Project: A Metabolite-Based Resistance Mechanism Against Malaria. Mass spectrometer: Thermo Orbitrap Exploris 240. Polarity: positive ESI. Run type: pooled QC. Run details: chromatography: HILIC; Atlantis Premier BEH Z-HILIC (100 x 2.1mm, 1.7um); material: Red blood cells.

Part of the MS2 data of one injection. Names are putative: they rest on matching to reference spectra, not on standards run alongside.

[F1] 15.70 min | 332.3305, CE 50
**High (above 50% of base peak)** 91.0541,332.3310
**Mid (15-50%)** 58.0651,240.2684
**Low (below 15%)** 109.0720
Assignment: Benzyl-dimethyl-tetradecylammonium, CCCCCCCCCCCCCC[N+](C)(C)Cc1ccccc1 or a close isomer (C23H42N, [M]+). Likely class: Benzene and substituted derivatives. Confidence 0.97.
Fragment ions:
58.0651 C3H8N+
91.0541 C7H7+
240.2684 C16H34N+ loss of C7H8
332.3310 C23H42N+ precursor
Possible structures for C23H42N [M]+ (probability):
0.97 Benzyl-dimethyl-tetradecylammonium, CCCCCCCCCCCCCC[N+](C)(C)Cc1ccccc1
0.03 other

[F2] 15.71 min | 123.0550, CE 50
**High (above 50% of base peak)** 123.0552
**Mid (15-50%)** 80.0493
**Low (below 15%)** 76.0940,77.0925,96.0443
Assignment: Ion C6H7N2O+, likely [M+H]+ of C6H6N2O; structure open. Confidence 0.96.
Fragment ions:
80.0493 C5H6N+ loss of HNCO
96.0443 C5H6NO+ loss of HCN
123.0552 C6H7N2O+ precursor
Possible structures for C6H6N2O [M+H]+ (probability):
0.30 Nicotinamide, NC(=O)c1cccnc1
0.30 Isonicotinamide, NC(=O)c1ccncc1
0.40 other

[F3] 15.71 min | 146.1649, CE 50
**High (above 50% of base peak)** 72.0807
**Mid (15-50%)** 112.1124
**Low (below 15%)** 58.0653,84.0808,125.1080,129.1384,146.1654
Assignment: Best structure, with high confidence: spermidine, NCCCCNCCCN (C7H19N3, [M+H]+). Likely class: Organonitrogen compounds. Confidence 0.94.
Fragment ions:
58.0653 C3H8N+ loss of C4H12N2
72.0807 C4H10N+ (piece *CCCCN)
129.1384 C7H17N2+ loss of NH3
146.1654 C7H20N3+ precursor
Possible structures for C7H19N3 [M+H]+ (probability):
0.94 spermidine, NCCCCNCCCN
0.06 other

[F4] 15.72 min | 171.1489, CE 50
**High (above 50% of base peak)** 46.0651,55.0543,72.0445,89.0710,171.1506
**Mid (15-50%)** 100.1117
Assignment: [M+H]+ of C9H18N2O. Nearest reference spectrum 1-Cyclohexyl-3-ethylurea, CCNC(=O)NC1CCCCC1; the fit is partial, so an isomer is as likely.
Fragment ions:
46.0651 C2H8N+
55.0543 C4H7+
72.0445 C3H6NO+ loss of C6H13N
89.0710 C3H9N2O+ loss of C6H10
100.1117 C6H14N+ loss of C3H5NO
171.1506 C9H19N2O+ precursor

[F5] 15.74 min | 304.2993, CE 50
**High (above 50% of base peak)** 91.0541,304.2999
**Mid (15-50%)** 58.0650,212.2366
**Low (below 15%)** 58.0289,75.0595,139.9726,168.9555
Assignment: The ion is C21H38N+. Likely class: Benzene and substituted derivatives. Confidence 1.00.
Fragment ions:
58.0650 C3H8N+
91.0541 C7H7+
212.2366 C14H30N+ loss of C7H8
304.2999 C21H38N+ precursor

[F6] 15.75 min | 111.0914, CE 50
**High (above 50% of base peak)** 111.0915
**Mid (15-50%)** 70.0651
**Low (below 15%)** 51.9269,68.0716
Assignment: The ion is C6H11N2+. Confidence 0.99.
Fragment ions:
70.0651 C4H8N+ loss of C2H3N
111.0915 C6H11N2+ precursor

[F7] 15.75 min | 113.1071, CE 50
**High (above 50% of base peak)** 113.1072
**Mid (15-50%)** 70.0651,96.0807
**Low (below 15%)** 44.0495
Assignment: The ion is C6H13N2+. Confidence 1.00.
Fragment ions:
44.0495 C2H6N+ loss of C4H7N
70.0651 C4H8N+ loss of C2H5N
96.0807 C6H10N+ loss of NH3
113.1072 C6H13N2+ precursor
Possible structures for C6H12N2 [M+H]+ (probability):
0.06 2,4,5-trimethyl-2,3-dihydro-1H-imidazole, CC1=C(C)NC(C)N1
0.06 5,6-dimethyl-1,2,3,6-tetrahydropyrazine, CC1=NCCNC1C
0.06 1,2,3,6,7,8-hexahydro-1,4-diazocine, C1=NCCNCCC1
0.03 1-[(2R)-pyrrolidin-2-yl]ethanimine, CC(=N)C1CCCN1
0.79 other

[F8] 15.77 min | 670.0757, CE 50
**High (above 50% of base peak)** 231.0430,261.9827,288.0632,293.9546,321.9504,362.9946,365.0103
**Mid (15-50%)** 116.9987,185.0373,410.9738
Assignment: No confident match or formula.

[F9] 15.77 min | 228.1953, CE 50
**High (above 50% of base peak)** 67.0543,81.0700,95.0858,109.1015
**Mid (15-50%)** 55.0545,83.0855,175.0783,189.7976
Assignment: The ion is C13H26NO2+. Confidence 1.00.
Fragment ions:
55.0545 C4H7+
67.0543 C5H7+
81.0700 C6H9+
83.0855 C6H11+
95.0858 C7H11+
109.1015 C8H13+

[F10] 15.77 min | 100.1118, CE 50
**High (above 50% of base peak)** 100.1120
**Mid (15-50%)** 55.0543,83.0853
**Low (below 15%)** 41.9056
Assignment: The ion is C6H14N+. Confidence 1.00.
Fragment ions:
55.0543 C4H7+ loss of C2H7N
83.0853 C6H11+ loss of NH3
100.1120 C6H14N+ precursor

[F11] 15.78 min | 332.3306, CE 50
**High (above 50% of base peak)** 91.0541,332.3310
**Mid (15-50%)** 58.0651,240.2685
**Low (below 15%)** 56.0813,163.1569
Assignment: The ion is C23H42N+. Likely class: Benzene and substituted derivatives. Confidence 1.00.
Fragment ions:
58.0651 C3H8N+
91.0541 C7H7+
240.2685 C16H34N+ loss of C7H8
332.3310 C23H42N+ precursor

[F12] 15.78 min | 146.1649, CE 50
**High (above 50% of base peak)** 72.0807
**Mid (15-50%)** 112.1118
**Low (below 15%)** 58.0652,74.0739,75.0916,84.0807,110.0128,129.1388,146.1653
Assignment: [M+H]+, C7H19N3, C(CCN)CNCCCN, spermidine [level 2]. (Organic nitrogen compounds / Organonitrogen compounds).
Fragment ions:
58.0652 C3H8N+ loss of C4H12N2
72.0807 C4H10N+ (piece *CCCCN)
75.0916 C3H11N2+ loss of C4H9N
129.1388 C7H17N2+ loss of NH3
146.1653 C7H20N3+ precursor

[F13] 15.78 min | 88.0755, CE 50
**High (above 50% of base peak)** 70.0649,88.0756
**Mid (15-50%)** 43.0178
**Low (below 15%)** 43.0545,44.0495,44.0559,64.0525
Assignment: Ion C4H10NO+, likely [M+H]+ of C4H9NO; structure open. Confidence 0.91.
Fragment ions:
43.0178 C2H3O+ loss of C2H7N
43.0545 C3H7+ loss of CH3NO
44.0495 C2H6N+ loss of C2H4O
70.0649 C4H8N+ loss of H2O
88.0756 C4H10NO+ precursor
Possible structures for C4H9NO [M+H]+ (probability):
0.18 3-aminobutan-2-one, CC(=O)C(C)N
0.82 other

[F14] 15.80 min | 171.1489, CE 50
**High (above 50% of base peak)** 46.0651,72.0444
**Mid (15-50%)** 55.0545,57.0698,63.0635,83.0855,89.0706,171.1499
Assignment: Best structure, with high confidence: 3-Cyclohexyl-1,1-dimethylurea, CN(C)C(=O)NC1CCCCC1 (C9H18N2O, [M+H]+). Likely class: Organic carbonic acids and derivatives. Confidence 0.91.
Fragment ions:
46.0651 C2H8N+
55.0545 C4H7+
57.0698 C4H9+
72.0444 C3H6NO+ loss of C6H13N
83.0855 C6H11+ (piece *C1CCCCC1)
89.0706 C3H9N2O+ loss of C6H10
171.1499 C9H19N2O+ precursor
Possible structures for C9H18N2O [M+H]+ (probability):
0.91 3-Cyclohexyl-1,1-dimethylurea, CN(C)C(=O)NC1CCCCC1
0.09 other

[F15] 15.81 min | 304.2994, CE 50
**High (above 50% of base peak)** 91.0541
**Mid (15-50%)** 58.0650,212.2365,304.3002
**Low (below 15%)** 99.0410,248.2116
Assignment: The ion is C21H38N+. Likely class: Benzene and substituted derivatives. Confidence 1.00.
Fragment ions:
58.0650 C3H8N+
91.0541 C7H7+
212.2365 C14H30N+ loss of C7H8
304.3002 C21H38N+ precursor

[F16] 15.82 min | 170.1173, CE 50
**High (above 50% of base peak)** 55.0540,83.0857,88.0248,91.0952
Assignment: The ion is C9H16NO2+. Confidence 1.00.
Fragment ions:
55.0540 C4H7+
83.0857 C6H11+ loss of C3H5NO2

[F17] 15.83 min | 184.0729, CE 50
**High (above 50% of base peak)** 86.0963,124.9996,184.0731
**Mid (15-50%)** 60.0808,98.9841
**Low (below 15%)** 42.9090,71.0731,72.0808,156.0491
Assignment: The ion is C5H15NO4P+. Confidence 1.00.
Fragment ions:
60.0808 C3H10N+
72.0808 C4H10N+
86.0963 C5H12N+ loss of H3PO4
98.9841 H4O4P+ loss of C5H11N
124.9996 C2H6O4P+ loss of C3H9N
184.0731 C5H15NO4P+ precursor

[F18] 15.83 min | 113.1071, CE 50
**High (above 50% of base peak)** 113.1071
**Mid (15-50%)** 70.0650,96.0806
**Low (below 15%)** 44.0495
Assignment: The ion is C6H13N2+. Confidence 1.00.
Fragment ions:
44.0495 C2H6N+ loss of C4H7N
70.0650 C4H8N+ loss of C2H5N
96.0806 C6H10N+ loss of NH3
113.1071 C6H13N2+ precursor
Possible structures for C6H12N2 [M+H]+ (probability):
0.06 2,4,5-trimethyl-2,3-dihydro-1H-imidazole, CC1=C(C)NC(C)N1
0.06 5,6-dimethyl-1,2,3,6-tetrahydropyrazine, CC1=NCCNC1C
0.06 1,2,3,6,7,8-hexahydro-1,4-diazocine, C1=NCCNCCC1
0.03 1-[(2R)-pyrrolidin-2-yl]ethanimine, CC(=N)C1CCCN1
0.79 other

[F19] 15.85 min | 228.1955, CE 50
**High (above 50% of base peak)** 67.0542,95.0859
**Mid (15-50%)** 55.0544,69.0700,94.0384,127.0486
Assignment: The ion is C13H26NO2+. Confidence 0.97.
Fragment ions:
55.0544 C4H7+
67.0542 C5H7+
69.0700 C5H9+
95.0859 C7H11+

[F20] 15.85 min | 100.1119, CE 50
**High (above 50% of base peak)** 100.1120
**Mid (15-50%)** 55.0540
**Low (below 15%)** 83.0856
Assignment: The ion is C6H14N+. Confidence 1.00.
Fragment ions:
55.0540 C4H7+ loss of C2H7N
83.0856 C6H11+ loss of NH3
100.1120 C6H14N+ precursor

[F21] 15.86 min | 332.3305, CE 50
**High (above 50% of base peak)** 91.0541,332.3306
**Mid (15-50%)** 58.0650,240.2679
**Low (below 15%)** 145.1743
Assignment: Benzyl-dimethyl-tetradecylammonium, CCCCCCCCCCCCCC[N+](C)(C)Cc1ccccc1 or a close isomer (C23H42N, [M]+). Likely class: Benzene and substituted derivatives. Confidence 0.96.
Fragment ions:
58.0650 C3H8N+
91.0541 C7H7+
240.2679 C16H34N+ loss of C7H8
332.3306 C23H42N+ precursor
Possible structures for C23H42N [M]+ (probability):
0.96 Benzyl-dimethyl-tetradecylammonium, CCCCCCCCCCCCCC[N+](C)(C)Cc1ccccc1
0.04 other

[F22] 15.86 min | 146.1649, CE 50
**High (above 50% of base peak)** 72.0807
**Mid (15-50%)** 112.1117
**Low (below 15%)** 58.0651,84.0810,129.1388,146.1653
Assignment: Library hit: spermidine; C7H19N3; [M+H]+; C(CCN)NCCCCN. Compound class: Organonitrogen compounds.
Fragment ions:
58.0651 C3H8N+ loss of C4H12N2
72.0807 C4H10N+ (piece *CCCCN)
129.1388 C7H17N2+ loss of NH3
146.1653 C7H20N3+ precursor

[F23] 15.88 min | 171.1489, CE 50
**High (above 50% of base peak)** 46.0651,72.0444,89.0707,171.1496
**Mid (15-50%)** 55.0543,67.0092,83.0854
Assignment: Best structure, with high confidence: 3-Cyclohexyl-1,1-dimethylurea, CN(C)C(=O)NC1CCCCC1 (C9H18N2O, [M+H]+). Likely class: Organic carbonic acids and derivatives. Confidence 0.92.
Fragment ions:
46.0651 C2H8N+
55.0543 C4H7+
72.0444 C3H6NO+ loss of C6H13N
83.0854 C6H11+ (piece *C1CCCCC1)
89.0707 C3H9N2O+ loss of C6H10
171.1496 C9H19N2O+ precursor
Possible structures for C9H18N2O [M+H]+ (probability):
0.92 3-Cyclohexyl-1,1-dimethylurea, CN(C)C(=O)NC1CCCCC1
0.08 other

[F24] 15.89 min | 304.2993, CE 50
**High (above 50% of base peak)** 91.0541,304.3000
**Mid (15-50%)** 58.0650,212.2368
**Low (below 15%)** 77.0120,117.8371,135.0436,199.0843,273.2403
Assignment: Benzododecinium, CCCCCCCCCCCC[N+](C)(C)Cc1ccccc1 or a close isomer (C21H38N, [M]+). Likely class: Benzene and substituted derivatives. Confidence 0.96.
Fragment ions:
58.0650 C3H8N+
91.0541 C7H7+
212.2368 C14H30N+ loss of C7H8
304.3000 C21H38N+ precursor
Possible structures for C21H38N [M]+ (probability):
0.96 Benzododecinium, CCCCCCCCCCCC[N+](C)(C)Cc1ccccc1
0.04 other

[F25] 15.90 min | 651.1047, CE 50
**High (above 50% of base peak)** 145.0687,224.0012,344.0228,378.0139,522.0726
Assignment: No annotation.

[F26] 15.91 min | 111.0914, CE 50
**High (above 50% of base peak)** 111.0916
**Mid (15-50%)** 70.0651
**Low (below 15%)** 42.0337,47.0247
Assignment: The ion is C6H11N2+. Confidence 0.99.
Fragment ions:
42.0337 C2H4N+ loss of C4H7N
70.0651 C4H8N+ loss of C2H3N
111.0916 C6H11N2+ precursor

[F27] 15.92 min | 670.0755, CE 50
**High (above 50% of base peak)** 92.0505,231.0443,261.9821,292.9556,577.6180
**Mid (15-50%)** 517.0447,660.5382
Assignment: No confident match or formula.

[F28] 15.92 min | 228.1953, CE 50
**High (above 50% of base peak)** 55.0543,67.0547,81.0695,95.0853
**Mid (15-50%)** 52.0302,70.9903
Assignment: The ion is C13H26NO2+. Confidence 1.00.
Fragment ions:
55.0543 C4H7+
67.0547 C5H7+
81.0695 C6H9+
95.0853 C7H11+

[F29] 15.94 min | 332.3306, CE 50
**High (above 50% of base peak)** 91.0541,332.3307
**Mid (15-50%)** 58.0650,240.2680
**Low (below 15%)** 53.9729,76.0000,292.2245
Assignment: The ion is C23H42N+. Likely class: Benzene and substituted derivatives. Confidence 1.00.
Fragment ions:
58.0650 C3H8N+
91.0541 C7H7+
240.2680 C16H34N+ loss of C7H8
332.3307 C23H42N+ precursor

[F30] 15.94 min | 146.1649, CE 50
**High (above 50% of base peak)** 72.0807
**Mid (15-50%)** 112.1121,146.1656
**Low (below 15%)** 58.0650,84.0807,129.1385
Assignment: [M+H]+ of spermidine (C7H19N3); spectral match. NCCCCNCCCN. Class: Organic nitrogen compounds / Organonitrogen compounds.
Fragment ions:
58.0650 C3H8N+ loss of C4H12N2
72.0807 C4H10N+ (piece *CCCCN)
129.1385 C7H17N2+ loss of NH3
146.1656 C7H20N3+ precursor

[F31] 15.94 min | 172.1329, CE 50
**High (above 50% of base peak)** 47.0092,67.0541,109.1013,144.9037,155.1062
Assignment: The ion is C9H18NO2+. Confidence 0.99.
Fragment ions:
67.0541 C5H7+
109.1013 C8H13+ loss of CH5NO2
155.1062 C9H15O2+ loss of NH3

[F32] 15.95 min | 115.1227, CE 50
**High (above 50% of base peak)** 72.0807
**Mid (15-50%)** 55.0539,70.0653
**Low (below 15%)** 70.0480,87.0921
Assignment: Ion C6H15N2+, likely [M+H]+ of C6H14N2; structure open. Confidence 0.74.
Fragment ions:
55.0539 C4H7+ loss of C2H8N2
70.0653 C4H8N+ loss of C2H7N
72.0807 C4H10N+ loss of C2H5N
87.0921 C4H11N2+ loss of C2H4
Possible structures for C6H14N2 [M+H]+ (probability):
0.05 2,4,5-trimethylimidazolidine, CC1NC(C)C(C)N1
0.04 2-methyl-1,3-diazepane, CC1NCCCCN1
0.04 N'-ethenylbutane-1,4-diamine, C=CNCCCCN
0.03 2-(aziridin-1-yl)-2-methylpropan-1-amine, CC(C)(CN)N1CC1
0.84 other

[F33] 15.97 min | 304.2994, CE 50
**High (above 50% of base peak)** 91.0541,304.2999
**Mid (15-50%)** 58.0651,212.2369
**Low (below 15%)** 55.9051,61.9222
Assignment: The ion is C21H38N+. Likely class: Benzene and substituted derivatives. Confidence 1.00.
Fragment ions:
58.0651 C3H8N+
91.0541 C7H7+
212.2369 C14H30N+ loss of C7H8
304.2999 C21H38N+ precursor
